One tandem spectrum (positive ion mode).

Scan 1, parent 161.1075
productMz = 84.960 ab = 2
productMz = 101.950 ab = 3
productMz = 105.070 ab = 18 ion = C8H9+
productMz = 117.015 ab = 1
productMz = 146.084 ab = 1
productMz = 161.108 ab = 100 ion = precursor
What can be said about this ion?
Ion C10H13N2+, likely [M+H]+ of C10H12N2; structure open. (p = 0.92). RT = 72 s.
Possible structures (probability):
N-methyl-N'-(2-phenylethyl)methanediimine, CN=C=NCCc1ccccc1 as [M+H]+, p=0.04
glycinexylidide, Cc1cccc(C)c1NC(=O)CN as [M+H-H2O]+, p=0.04
methyl(1-phenylethyl)cyanamide, CC(c1ccccc1)N(C)C#N as [M+H]+, p=0.03
not listed, p=0.89

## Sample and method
Organism: Homo sapiens
Instrument: Q Exactive
Preparation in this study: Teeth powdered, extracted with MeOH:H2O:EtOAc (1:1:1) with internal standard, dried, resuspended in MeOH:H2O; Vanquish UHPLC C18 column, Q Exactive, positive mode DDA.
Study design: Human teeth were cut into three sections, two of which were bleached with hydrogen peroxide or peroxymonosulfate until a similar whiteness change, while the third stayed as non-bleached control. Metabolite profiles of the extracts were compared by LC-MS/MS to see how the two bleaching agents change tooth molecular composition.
Material: tooth crown (enamel and dentin)
Treatment: hydrogen peroxide bleaching
Method: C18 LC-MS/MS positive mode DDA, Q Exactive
Study: phase 3 300 human teeth samples
